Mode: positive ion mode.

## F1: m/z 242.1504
Masse 56.050 Int. 33, Masse 60.045 Int. 43 [C2H6NO+], Masse 69.070 Int. 102 [C5H9+], Masse 70.066 Int. 197 [C4H8N+], Masse 72.081 Int. 102 [C4H10N+], Masse 74.060 Int. 29, Masse 83.061 Int. 523 [C4H7N2+], Masse 84.045 Int. 584 [C4H6NO+], Masse 84.081 Int. 170 [C5H10N+], Masse 86.097 Int. 1000 [C5H12N+], Masse 99.044 Int. 47 [C5H7O2+], Masse 110.071 Int. 66 [C5H8N3+], Masse 117.055 Int. 88 [C5H9O3+], Masse 127.050 Int. 350 [C5H7N2O2+], Masse 128.032 Int. 64, Masse 129.066 Int. 293 [C5H9N2O2+], Masse 129.102 Int. 99 [C6H13N2O+], Masse 130.086 Int. 38, Masse 132.102 Int. 391 [C6H14NO2+], Masse 140.071 Int. 29, Masse 156.077 Int. 36, Masse 169.134 Int. 41 [C9H17N2O+], Masse 196.145 Int. 219 [C10H18N3O+], Masse 197.129 Int. 735 [C10H17N2O2+], Masse 210.088 Int. 62, Masse 225.124 Int. 44 [C11H17N2O3+], Masse 225.160 Int. 85, Masse 242.150 Int. 447 [C11H20N3O3+ (precursor)]
ID: Composition C11H20N3O3+; not identified further. Class: Carboxylic acids and derivatives. (p = 0.99). Retention 35 s.

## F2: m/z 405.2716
Masse 70.066 Int. 33, Masse 72.081 Int. 64 [C4H10N+], Masse 74.060 Int. 44 [C3H8NO+], Masse 84.045 Int. 20, Masse 84.081 Int. 31, Masse 86.097 Int. 495 [C5H12N+], Masse 87.056 Int. 17, Masse 87.100 Int. 28, Masse 110.071 Int. 45 [C5H8N3+], Masse 120.081 Int. 39, Masse 132.102 Int. 863 [C6H14NO2+], Masse 133.106 Int. 47, Masse 143.118 Int. 37, Masse 157.134 Int. 222 [C8H17N2O+], Masse 158.138 Int. 19, Masse 159.077 Int. 18, Masse 159.113 Int. 16, Masse 173.129 Int. 24, Masse 185.129 Int. 44 [C9H17N2O2+], Masse 187.108 Int. 15, Masse 187.144 Int. 17, Masse 189.124 Int. 15, Masse 201.124 Int. 29, Masse 203.139 Int. 1000 [C9H19N2O3+], Masse 204.143 Int. 103, Masse 217.082 Int. 23, Masse 219.134 Int. 15, Masse 235.144 Int. 34
ID: Composition C18H37N4O6+; not identified further. (p = 0.93). Retention 39 s.

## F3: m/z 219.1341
Masse 60.045 Int. 805 [C2H6NO+], Masse 70.029 Int. 39, Masse 70.065 Int. 85 [C4H8N+], Masse 72.081 Int. 403 [C4H10N+], Masse 74.060 Int. 114 [C3H8NO+], Masse 84.045 Int. 53 [C4H6NO+], Masse 84.081 Int. 154 [C5H10N+], Masse 86.097 Int. 559 [C5H12N+], Masse 87.044 Int. 61 [C4H7O2+], Masse 87.055 Int. 67 [C3H7N2O+], Masse 90.055 Int. 264 [C3H8NO2+], Masse 107.049 Int. 39, Masse 110.072 Int. 65, Masse 114.091 Int. 51 [C6H12NO+], Masse 116.034 Int. 46 [C4H6NO3+], Masse 120.081 Int. 114, Masse 127.039 Int. 99 [C6H7O3+], Masse 132.102 Int. 1000 [C6H14NO2+], Masse 133.106 Int. 79, Masse 159.113 Int. 279 [C7H15N2O2+], Masse 172.097 Int. 42 [C8H14NO3+], Masse 172.134 Int. 94, Masse 173.128 Int. 325 [C8H17N2O2+], Masse 174.056 Int. 54, Masse 184.097 Int. 60 [C9H14NO3+], Masse 201.123 Int. 60 [C9H17N2O3+], Masse 202.108 Int. 104 [C9H16NO4+], Masse 219.133 Int. 195 [C9H19N2O4+ (precursor)]
ID: Composition C9H19N2O4+; not identified further. Class: Carboxylic acids and derivatives. (p = 1.00). Retention 44 s.

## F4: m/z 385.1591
Masse 70.066 Int. 331 [C4H8N+], Masse 72.081 Int. 205 [C4H10N+], Masse 84.045 Int. 106 [C4H6NO+], Masse 84.081 Int. 260 [C5H10N+], Masse 85.040 Int. 85 [C3H5N2O+], Masse 86.097 Int. 668 [C5H12N+], Masse 97.029 Int. 64 [C5H5O2+], Masse 108.044 Int. 156 [C6H6NO+], Masse 110.071 Int. 236, Masse 116.071 Int. 102 [C5H10NO2+], Masse 120.081 Int. 278, Masse 129.102 Int. 88 [C6H13N2O+], Masse 130.086 Int. 85 [C6H12NO2+], Masse 136.076 Int. 74 [C8H10NO+], Masse 138.055 Int. 80 [C7H8NO2+], Masse 140.070 Int. 108 [C7H10NO2+], Masse 156.066 Int. 77 [C7H10NO3+], Masse 166.087 Int. 198 [C9H12NO2+], Masse 177.102 Int. 64 [C10H13N2O+], Masse 199.181 Int. 76, Masse 223.109 Int. 148 [C11H15N2O3+], Masse 254.112 Int. 78, Masse 255.113 Int. 196 [C15H15N2O2+], Masse 285.124 Int. 81 [C16H17N2O3+], Masse 301.118 Int. 1000 [C16H17N2O4+], Masse 302.121 Int. 176, Masse 331.129 Int. 228 [C17H19N2O5+], Masse 349.140 Int. 230 [C17H21N2O6+]
ID: C17H25N2O8+; most likely C17H24N2O8 as [M+H]+. No structure assigned. Class: Carboxylic acids and derivatives. (p = 0.93). Retention 59 s.
Possible structures for C17H24N2O8 [M+H]+ (probability): 0.09 O=C(CNCC(=O)C(O)C(O)C(O)CO)NC(Cc1ccccc1)C(=O)O (in silico) | 0.06 O=C(CNCC1(O)OC(CO)C(O)C1O)NC(Cc1ccccc1)C(=O)O (in silico) | 0.85 something else

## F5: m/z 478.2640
Masse 70.066 Int. 380 [C4H8N+], Masse 72.081 Int. 355 [C4H10N+], Masse 74.060 Int. 89 [C3H8NO+], Masse 84.045 Int. 193 [C4H6NO+], Masse 84.081 Int. 153 [C5H10N+], Masse 86.097 Int. 790 [C5H12N+], Masse 102.055 Int. 115 [C4H8NO2+], Masse 104.053 Int. 100, Masse 110.071 Int. 102 [C5H8N3+], Masse 115.087 Int. 265 [C5H11N2O+], Masse 116.071 Int. 97 [C5H10NO2+], Masse 118.086 Int. 243 [C5H12NO2+], Masse 130.050 Int. 94 [C5H8NO3+], Masse 132.102 Int. 312 [C6H14NO2+], Masse 136.075 Int. 89 [C8H10NO+], Masse 138.054 Int. 137 [C5H9NNaO2+], Masse 143.082 Int. 339 [C6H11N2O2+], Masse 147.076 Int. 118 [C5H11N2O3+], Masse 183.113 Int. 95 [C9H15N2O2+], Masse 188.071 Int. 179 [C11H10NO2+], Masse 201.124 Int. 158 [C9H17N2O3+], Masse 203.139 Int. 98 [C9H19N2O3+], Masse 251.137 Int. 341 [C11H20N2NaO3+], Masse 253.153 Int. 121 [C11H22N2NaO3+], Masse 350.206 Int. 242, Masse 425.204 Int. 99, Masse 433.242 Int. 170 [C20H34N4NaO5+], Masse 478.264 Int. 1000 [C21H37N5NaO6+ (precursor)]
ID: C21H37N5NaO6+; most likely C21H37N5O6 as [M+Na]+. No structure assigned. Another ion of the same compound would help confirm this. (p = 0.92). Retention 64 s.

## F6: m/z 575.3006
Masse 70.066 Int. 116 [C4H8N+], Masse 72.081 Int. 92 [C4H10N+], Masse 74.060 Int. 64 [C3H8NO+], Masse 84.045 Int. 79 [C4H6NO+], Masse 84.081 Int. 85 [C5H10N+], Masse 86.097 Int. 1000 [C5H12N+], Masse 87.055 Int. 69 [C3H7N2O+], Masse 87.100 Int. 28, Masse 101.071 Int. 27, Masse 102.055 Int. 60 [C4H8NO2+], Masse 116.070 Int. 27, Masse 129.066 Int. 28, Masse 129.102 Int. 27, Masse 130.050 Int. 26, Masse 133.061 Int. 315 [C4H9N2O3+], Masse 144.066 Int. 30, Masse 189.088 Int. 70, Masse 199.181 Int. 261 [C11H23N2O+], Masse 200.184 Int. 24, Masse 201.124 Int. 53 [C9H17N2O3+], Masse 215.140 Int. 24, Masse 217.082 Int. 165 [C8H13N2O5+], Masse 217.118 Int. 25, Masse 227.176 Int. 64 [C12H23N2O2+], Masse 234.108 Int. 112 [C8H16N3O5+], Masse 244.092 Int. 27, Masse 331.126 Int. 64 [C12H19N4O7+], Masse 342.203 Int. 30
ID: C24H43N6O10+; most likely C24H42N6O10 as [M+H]+. No structure assigned. (p = 0.99). Retention 69 s.

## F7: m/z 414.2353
Masse 70.066 Int. 1000 [C4H8N+], Masse 72.081 Int. 219 [C4H10N+], Masse 75.056 Int. 75 [C2H7N2O+], Masse 84.045 Int. 125 [C4H6NO+], Masse 84.081 Int. 239 [C5H10N+], Masse 86.097 Int. 506 [C5H12N+], Masse 87.055 Int. 62 [C3H7N2O+], Masse 102.055 Int. 53 [C4H8NO2+], Masse 110.072 Int. 107 [C5H8N3+], Masse 116.071 Int. 165 [C5H10NO2+], Masse 120.081 Int. 57, Masse 127.087 Int. 53 [C6H11N2O+], Masse 129.102 Int. 66 [C6H13N2O+], Masse 130.087 Int. 64 [C6H12NO2+], Masse 136.076 Int. 64 [C8H10NO+], Masse 141.102 Int. 62 [C7H13N2O+], Masse 147.077 Int. 62 [C5H11N2O3+], Masse 155.082 Int. 66 [C7H11N2O2+], Masse 169.061 Int. 91 [C7H9N2O3+], Masse 173.092 Int. 85 [C7H13N2O3+], Masse 187.108 Int. 467 [C8H15N2O3+], Masse 200.140 Int. 108 [C9H18N3O2+], Masse 229.155 Int. 325 [C11H21N2O3+], Masse 230.159 Int. 65, Masse 231.098 Int. 70 [C9H15N2O5+], Masse 244.130 Int. 128 [C10H18N3O4+], Masse 295.163 Int. 61 [C10H23N4O6+], Masse 300.116 Int. 89
ID: C18H32N5O6+; most likely C18H31N5O6 as [M+H]+. No structure assigned. (p = 0.96). Retention 76 s.

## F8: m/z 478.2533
Masse 70.065 Int. 531 [C4H8N+], Masse 72.081 Int. 651 [C4H10N+], Masse 74.060 Int. 1000 [C3H8NO+], Masse 84.045 Int. 596 [C4H6NO+], Masse 84.081 Int. 250 [C5H10N+], Masse 86.097 Int. 766 [C5H12N+], Masse 99.055 Int. 196 [C4H7N2O+], Masse 118.086 Int. 346 [C5H12NO2+], Masse 130.086 Int. 242 [C6H12NO2+], Masse 132.102 Int. 353 [C6H14NO2+], Masse 136.076 Int. 184 [C8H10NO+], Masse 157.098 Int. 332 [C7H13N2O2+], Masse 159.077 Int. 160 [C6H11N2O3+], Masse 175.108 Int. 173 [C7H15N2O3+], Masse 185.092 Int. 533 [C8H13N2O3+], Masse 187.144 Int. 161 [C9H19N2O2+], Masse 203.103 Int. 419 [C8H15N2O4+], Masse 210.089 Int. 284 [C9H12N3O3+], Masse 228.098 Int. 307 [C9H14N3O4+], Masse 233.150 Int. 627 [C10H21N2O4+], Masse 251.137 Int. 188, Masse 279.135 Int. 305, Masse 298.174 Int. 229, Masse 311.135 Int. 181 [C12H23O9+], Masse 316.187 Int. 209 [C14H26N3O5+], Masse 329.146 Int. 476 [C13H21N4O6+], Masse 423.157 Int. 180, Masse 442.226 Int. 251
ID: C19H36N5O9+; most likely C19H35N5O9 as [M+H]+. No structure assigned. Class: Carboxylic acids and derivatives. (p = 0.94). Retention 76 s.

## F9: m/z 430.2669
Masse 70.066 Int. 349 [C4H8N+], Masse 72.081 Int. 1000 [C4H10N+], Masse 81.034 Int. 68 [C5H5O+], Masse 84.045 Int. 114 [C4H6NO+], Masse 84.081 Int. 196 [C5H10N+], Masse 86.097 Int. 693 [C5H12N+], Masse 101.071 Int. 73 [C4H9N2O+], Masse 110.071 Int. 80 [C5H8N3+], Masse 112.051 Int. 121 [C4H6N3O+], Masse 115.087 Int. 68 [C5H11N2O+], Masse 129.102 Int. 108 [C6H13N2O+], Masse 130.050 Int. 79 [C5H8NO3+], Masse 130.086 Int. 70 [C6H12NO2+], Masse 143.082 Int. 114 [C6H11N2O2+], Masse 147.077 Int. 167 [C5H11N2O3+], Masse 152.057 Int. 100 [C5H6N5O+], Masse 171.150 Int. 107 [C9H19N2O+], Masse 185.165 Int. 202 [C10H21N2O+], Masse 189.123 Int. 103 [C8H17N2O3+], Masse 197.129 Int. 116 [C10H17N2O2+], Masse 199.145 Int. 72 [C10H19N2O2+], Masse 199.181 Int. 86 [C11H23N2O+], Masse 200.104 Int. 77 [C8H14N3O3+], Masse 201.087 Int. 160 [C8H13N2O4+], Masse 213.160 Int. 108 [C11H21N2O2+], Masse 219.098 Int. 94 [C8H15N2O5+], Masse 242.150 Int. 219 [C11H20N3O3+], Masse 345.146 Int. 73
ID: C19H36N5O6+; most likely C19H35N5O6 as [M+H]+. No structure assigned. (p = 0.94). Retention 77 s.

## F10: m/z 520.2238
Masse 60.045 Int. 113 [C2H6NO+], Masse 70.066 Int. 480 [C4H8N+], Masse 72.081 Int. 388 [C4H10N+], Masse 74.060 Int. 147 [C3H8NO+], Masse 84.045 Int. 367 [C4H6NO+], Masse 84.081 Int. 256 [C5H10N+], Masse 86.097 Int. 1000 [C5H12N+], Masse 88.039 Int. 135 [C3H6NO2+], Masse 102.055 Int. 292 [C4H8NO2+], Masse 116.071 Int. 135 [C5H10NO2+], Masse 129.103 Int. 145 [C6H13N2O+], Masse 130.050 Int. 122 [C5H8NO3+], Masse 132.102 Int. 529 [C6H14NO2+], Masse 136.076 Int. 125 [C8H10NO+], Masse 141.066 Int. 302 [C6H9N2O2+], Masse 145.061 Int. 120 [C5H9N2O3+], Masse 159.077 Int. 491 [C6H11N2O3+], Masse 173.129 Int. 277 [C8H17N2O2+], Masse 175.072 Int. 187 [C6H11N2O4+], Masse 187.072 Int. 596 [C7H11N2O4+], Masse 187.107 Int. 125 [C8H15N2O3+], Masse 201.124 Int. 148 [C9H17N2O3+], Masse 203.067 Int. 361 [C7H11N2O5+], Masse 219.135 Int. 245 [C9H19N2O4+], Masse 230.140 Int. 112, Masse 302.098 Int. 131 [C11H16N3O7+], Masse 389.130 Int. 159 [C14H21N4O9+], Masse 436.208 Int. 134 [C18H32N2O10+•]
ID: C20H34N5O11+; most likely C20H33N5O11 as [M+H]+. No structure assigned. (p = 0.99). Retention 83 s.

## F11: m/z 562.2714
Masse 70.066 Int. 384 [C4H8N+], Masse 72.081 Int. 393 [C4H10N+], Masse 74.060 Int. 77 [C3H8NO+], Masse 84.045 Int. 170 [C4H6NO+], Masse 84.081 Int. 160 [C5H10N+], Masse 86.097 Int. 1000 [C5H12N+], Masse 88.040 Int. 81 [C3H6NO2+], Masse 101.071 Int. 57 [C4H9N2O+], Masse 102.055 Int. 160 [C4H8NO2+], Masse 110.071 Int. 91 [C5H8N3+], Masse 116.071 Int. 97 [C5H10NO2+], Masse 118.086 Int. 61 [C5H12NO2+], Masse 120.081 Int. 57, Masse 129.102 Int. 87 [C6H13N2O+], Masse 132.102 Int. 71 [C6H14NO2+], Masse 136.075 Int. 80 [C8H10NO+], Masse 159.077 Int. 76 [C6H11N2O3+], Masse 173.129 Int. 79 [C8H17N2O2+], Masse 181.061 Int. 61 [C8H9N2O3+], Masse 185.165 Int. 83 [C10H21N2O+], Masse 187.108 Int. 108 [C8H15N2O3+], Masse 199.072 Int. 68 [C8H11N2O4+], Masse 201.124 Int. 57 [C9H17N2O3+], Masse 217.082 Int. 396 [C8H13N2O5+], Masse 217.116 Int. 64, Masse 245.077 Int. 761 [C9H13N2O6+], Masse 246.080 Int. 60, Masse 358.161 Int. 238 [C15H24N3O7+]
ID: C23H40N5O11+; most likely C23H39N5O11 as [M+H]+. No structure assigned. (p = 0.99). Retention 95 s.

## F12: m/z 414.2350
Masse 60.045 Int. 49 [C2H6NO+], Masse 70.066 Int. 1000 [C4H8N+], Masse 72.081 Int. 269 [C4H10N+], Masse 74.060 Int. 63 [C3H8NO+], Masse 84.045 Int. 109 [C4H6NO+], Masse 84.081 Int. 173 [C5H10N+], Masse 86.097 Int. 413 [C5H12N+], Masse 87.056 Int. 59 [C3H7N2O+], Masse 88.040 Int. 82 [C3H6NO2+], Masse 101.071 Int. 82 [C4H9N2O+], Masse 102.055 Int. 77 [C4H8NO2+], Masse 110.071 Int. 108 [C5H8N3+], Masse 116.071 Int. 102 [C5H10NO2+], Masse 120.081 Int. 86, Masse 129.102 Int. 115 [C6H13N2O+], Masse 130.086 Int. 44 [C6H12NO2+], Masse 136.076 Int. 83 [C8H10NO+], Masse 141.066 Int. 55 [C6H9N2O2+], Masse 157.098 Int. 113 [C7H13N2O2+], Masse 158.092 Int. 64 [C6H12N3O2+], Masse 166.086 Int. 70 [C9H12NO2+], Masse 187.108 Int. 215 [C8H15N2O3+], Masse 201.123 Int. 59 [C9H17N2O3+], Masse 205.101 Int. 74, Masse 229.155 Int. 660 [C11H21N2O3+], Masse 230.159 Int. 58, Masse 237.123 Int. 78 [C12H17N2O3+], Masse 245.114 Int. 86 [C10H17N2O5+]
ID: C18H32N5O6+; most likely C18H31N5O6 as [M+H]+. No structure assigned. (p = 0.94). Retention 96 s.

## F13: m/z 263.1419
Masse 56.050 Int. 391 [C3H6N+], Masse 57.053 Int. 14, Masse 61.011 Int. 102 [C2H5S+], Masse 70.066 Int. 44 [C4H8N+], Masse 74.060 Int. 47 [C3H8NO+], Masse 84.081 Int. 11, Masse 86.097 Int. 73 [C5H12N+], Masse 104.053 Int. 1000 [C4H10NS+], Masse 105.057 Int. 40, Masse 116.071 Int. 144 [C5H10NO2+], Masse 120.081 Int. 105, Masse 132.102 Int. 50 [C6H14NO2+], Masse 141.102 Int. 11, Masse 169.134 Int. 17, Masse 172.116 Int. 21, Masse 188.071 Int. 15, Masse 198.113 Int. 17, Masse 215.139 Int. 73 [C10H19N2O3+], Masse 217.137 Int. 23, Masse 263.142 Int. 76 [C11H23N2O3S+ (precursor)]
ID: Composition C11H23N2O3S+; not identified further. Class: Carboxylic acids and derivatives. (p = 1.00). Retention 100 s.

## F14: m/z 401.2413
Masse 70.066 Int. 946 [C4H8N+], Masse 71.069 Int. 41, Masse 72.081 Int. 108 [C4H10N+], Masse 74.060 Int. 46 [C3H8NO+], Masse 83.061 Int. 20, Masse 84.045 Int. 20, Masse 84.081 Int. 46 [C5H10N+], Masse 86.097 Int. 130 [C5H12N+], Masse 100.076 Int. 66 [C5H10NO+], Masse 110.071 Int. 78 [C5H8N3+], Masse 116.071 Int. 33, Masse 127.087 Int. 36, Masse 136.076 Int. 105 [C8H10NO+], Masse 145.097 Int. 76 [C6H13N2O2+], Masse 155.082 Int. 30, Masse 159.113 Int. 22, Masse 166.061 Int. 25, Masse 173.092 Int. 63 [C7H13N2O3+], Masse 182.081 Int. 22, Masse 183.149 Int. 25, Masse 187.108 Int. 47 [C8H15N2O3+], Masse 188.112 Int. 19, Masse 193.097 Int. 59 [C10H13N2O2+], Masse 215.139 Int. 107 [C10H19N2O3+], Masse 220.109 Int. 18, Masse 229.155 Int. 1000 [C11H21N2O3+], Masse 230.158 Int. 128, Masse 237.136 Int. 32
ID: C18H33N4O6+; most likely C18H32N4O6 as [M+H]+. No structure assigned. (p = 0.96). Retention 102 s.

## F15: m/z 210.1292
Masse 70.065 Int. 130 [C4H8N+], Masse 84.081 Int. 7 [C5H10N+], Masse 105.034 Int. 6 [C7H5O+], Masse 123.060 Int. 19 [C8H8F+], Masse 148.112 Int. 13 [C10H14N+], Masse 149.060 Int. 10, Masse 163.092 Int. 15 [C11H12F+], Masse 192.118 Int. 17 [C12H15FN+], Masse 210.129 Int. 1000 [C12H17FNO+ (precursor)]
ID: C12H17FNO+; most likely C12H16FNO as [M+H]+. No structure assigned. (p = 0.92). Retention 109 s.
Possible structures for C12H16FNO [M+H]+ (probability): 0.18 [(3S,4R)-4-(4-fluorophenyl)piperidin-3-yl]methanol, OCC1CNCCC1c1ccc(F)cc1 | 0.82 something else

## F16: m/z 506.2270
Masse 56.050 Int. 308 [C3H6N+], Masse 61.011 Int. 80 [C2H5S+], Masse 70.066 Int. 289 [C4H8N+], Masse 72.081 Int. 168 [C4H10N+], Masse 74.060 Int. 78 [C3H8NO+], Masse 84.045 Int. 118 [C4H6NO+], Masse 84.081 Int. 95 [C5H10N+], Masse 86.097 Int. 455 [C5H12N+], Masse 87.055 Int. 66 [C3H7N2O+], Masse 102.055 Int. 123 [C4H8NO2+], Masse 104.053 Int. 1000 [C4H10NS+], Masse 110.071 Int. 67 [C5H8N3+], Masse 116.071 Int. 75 [C5H10NO2+], Masse 120.081 Int. 85, Masse 132.102 Int. 124 [C6H14NO2+], Masse 136.076 Int. 54 [C8H10NO+], Masse 197.129 Int. 141 [C10H17N2O2+], Masse 201.069 Int. 179, Masse 216.098 Int. 84 [C8H14N3O4+], Masse 226.083 Int. 107 [C9H12N3O4+], Masse 229.065 Int. 171, Masse 243.134 Int. 360 [C11H19N2O4+], Masse 244.093 Int. 174 [C9H14N3O5+], Masse 246.091 Int. 377, Masse 261.145 Int. 73 [C11H21N2O5+], Masse 279.134 Int. 70 [C14H19N2O4+], Masse 358.108 Int. 70 [C14H20N3O6S+], Masse 375.134 Int. 191 [C14H23N4O6S+]
ID: C20H36N5O8S+; most likely C20H35N5O8S as [M+H]+. No structure assigned. Class: Polypeptides. (p = 0.96). Retention 116 s.
Possible structures for C20H35N5O8S [M+H]+ (probability): 0.09 CCC(C)C(NC(=O)C(CCC(=O)O)NC(=O)C(CC(N)=O)NC(=O)C(N)CCSC)C(=O)O (in silico) | 0.06 CSCCC(N)C(=O)NC(CC(N)=O)C(=O)NC(CCC(=O)O)C(=O)NC(CC(C)C)C(=O)O (in silico) | 0.85 something else

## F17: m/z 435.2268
Masse 70.066 Int. 1000 [C4H8N+], Masse 71.069 Int. 40, Masse 72.081 Int. 173 [C4H10N+], Masse 74.060 Int. 45 [C3H8NO+], Masse 84.045 Int. 50 [C4H6NO+], Masse 84.081 Int. 95 [C5H10N+], Masse 86.097 Int. 347 [C5H12N+], Masse 87.100 Int. 29, Masse 110.071 Int. 48 [C5H8N3+], Masse 116.071 Int. 104 [C5H10NO2+], Masse 120.081 Int. 87, Masse 122.060 Int. 45 [C7H8NO+], Masse 126.055 Int. 29, Masse 129.102 Int. 101 [C6H13N2O+], Masse 130.086 Int. 27, Masse 136.076 Int. 63 [C8H10NO+], Masse 143.118 Int. 27, Masse 158.082 Int. 52 [C7H12NO3+], Masse 177.103 Int. 40, Masse 215.139 Int. 118 [C10H19N2O3+], Masse 221.129 Int. 129 [C12H17N2O2+], Masse 231.097 Int. 31, Masse 235.144 Int. 69 [C13H19N2O2+], Masse 249.124 Int. 56 [C13H17N2O3+], Masse 263.140 Int. 40 [C14H19N2O3+], Masse 279.134 Int. 542 [C14H19N2O4+], Masse 280.137 Int. 89, Masse 380.219 Int. 44 [C19H30N3O5+]
ID: C21H31N4O6+; most likely C21H30N4O6 as [M+H]+. No structure assigned. (p = 0.95). Retention 116 s.

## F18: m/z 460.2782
Masse 70.066 Int. 164 [C4H8N+], Masse 72.081 Int. 198 [C4H10N+], Masse 74.060 Int. 71 [C3H8NO+], Masse 84.045 Int. 55 [C4H6NO+], Masse 84.081 Int. 61 [C5H10N+], Masse 86.097 Int. 1000 [C5H12N+], Masse 87.055 Int. 45 [C3H7N2O+], Masse 87.100 Int. 40, Masse 101.071 Int. 38, Masse 116.071 Int. 51 [C5H10NO2+], Masse 120.081 Int. 50, Masse 129.102 Int. 41 [C6H13N2O+], Masse 130.050 Int. 144 [C5H8NO3+], Masse 132.102 Int. 37, Masse 133.061 Int. 80 [C4H9N2O3+], Masse 136.076 Int. 43 [C8H10NO+], Masse 143.118 Int. 41 [C7H15N2O+], Masse 147.077 Int. 376 [C5H11N2O3+], Masse 173.129 Int. 326 [C8H17N2O2+], Masse 187.144 Int. 71 [C9H19N2O2+], Masse 197.129 Int. 62 [C10H17N2O2+], Masse 201.123 Int. 240 [C9H17N2O3+], Masse 215.139 Int. 123 [C10H19N2O3+], Masse 229.118 Int. 35, Masse 230.113 Int. 41 [C9H16N3O4+], Masse 243.134 Int. 57 [C11H19N2O4+], Masse 246.145 Int. 74 [C10H20N3O4+], Masse 260.161 Int. 241 [C11H22N3O4+]
ID: C20H38N5O7+; most likely C20H37N5O7 as [M+H]+. No structure assigned. (p = 0.98). Retention 117 s.

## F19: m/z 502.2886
Masse 70.066 Int. 310 [C4H8N+], Masse 72.081 Int. 301 [C4H10N+], Masse 84.045 Int. 96 [C4H6NO+], Masse 84.081 Int. 128 [C5H10N+], Masse 86.097 Int. 1000 [C5H12N+], Masse 87.100 Int. 53, Masse 101.071 Int. 85 [C4H9N2O+], Masse 102.055 Int. 71 [C4H8NO2+], Masse 110.071 Int. 75 [C5H8N3+], Masse 116.071 Int. 240 [C5H10NO2+], Masse 120.081 Int. 64, Masse 129.102 Int. 73 [C6H13N2O+], Masse 132.102 Int. 91 [C6H14NO2+], Masse 136.076 Int. 68 [C8H10NO+], Masse 143.118 Int. 137 [C7H15N2O+], Masse 157.134 Int. 69 [C8H17N2O+], Masse 159.113 Int. 141 [C7H15N2O2+], Masse 171.113 Int. 118 [C8H15N2O2+], Masse 173.093 Int. 55 [C7H13N2O3+], Masse 173.129 Int. 52 [C8H17N2O2+], Masse 187.108 Int. 125 [C8H15N2O3+], Masse 197.128 Int. 55 [C10H17N2O2+], Masse 201.087 Int. 59 [C8H13N2O4+], Masse 201.123 Int. 93 [C9H17N2O3+], Masse 203.103 Int. 174 [C8H15N2O4+], Masse 215.140 Int. 103 [C10H19N2O3+], Masse 242.150 Int. 112 [C11H20N3O3+], Masse 243.133 Int. 101 [C11H19N2O4+]
ID: C22H40N5O8+; most likely C22H39N5O8 as [M+H]+. No structure assigned. (p = 0.97). Retention 120 s.

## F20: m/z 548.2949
Masse 70.066 Int. 559 [C4H8N+], Masse 72.081 Int. 466 [C4H10N+], Masse 74.060 Int. 297 [C3H8NO+], Masse 84.045 Int. 162 [C4H6NO+], Masse 84.081 Int. 170 [C5H10N+], Masse 86.097 Int. 1000 [C5H12N+], Masse 101.071 Int. 109 [C4H9N2O+], Masse 110.072 Int. 112 [C5H8N3+], Masse 116.071 Int. 193 [C5H10NO2+], Masse 120.081 Int. 217, Masse 130.087 Int. 179 [C6H12NO2+], Masse 136.076 Int. 116 [C8H10NO+], Masse 159.113 Int. 205 [C7H15N2O2+], Masse 173.129 Int. 140 [C8H17N2O2+], Masse 175.108 Int. 156 [C7H15N2O3+], Masse 185.092 Int. 201 [C8H13N2O3+], Masse 187.108 Int. 135 [C8H15N2O3+], Masse 200.140 Int. 120 [C9H18N3O2+], Masse 201.124 Int. 836 [C9H17N2O3+], Masse 203.103 Int. 394 [C8H15N2O4+], Masse 215.139 Int. 221 [C10H19N2O3+], Masse 219.134 Int. 213 [C9H19N2O4+], Masse 229.119 Int. 287 [C10H17N2O4+], Masse 231.098 Int. 163 [C9H15N2O5+], Masse 263.139 Int. 145 [C14H19N2O3+], Masse 284.160 Int. 129 [C13H22N3O4+], Masse 320.182 Int. 107 [C13H26N3O6+], Masse 330.166 Int. 103 [C14H24N3O6+]
ID: C23H42N5O10+; most likely C23H41N5O10 as [M+H]+. No structure assigned. (p = 0.99). Retention 121 s.

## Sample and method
Sample origin: Mus musculus
Mass spectrometer: Q Exactive
Preparation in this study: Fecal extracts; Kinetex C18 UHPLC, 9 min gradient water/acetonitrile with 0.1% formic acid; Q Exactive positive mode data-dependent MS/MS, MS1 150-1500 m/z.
Sample metadata: strain: C57BL/6N; material: feces; method: C18 UHPLC, Q Exactive, positive mode
Dataset: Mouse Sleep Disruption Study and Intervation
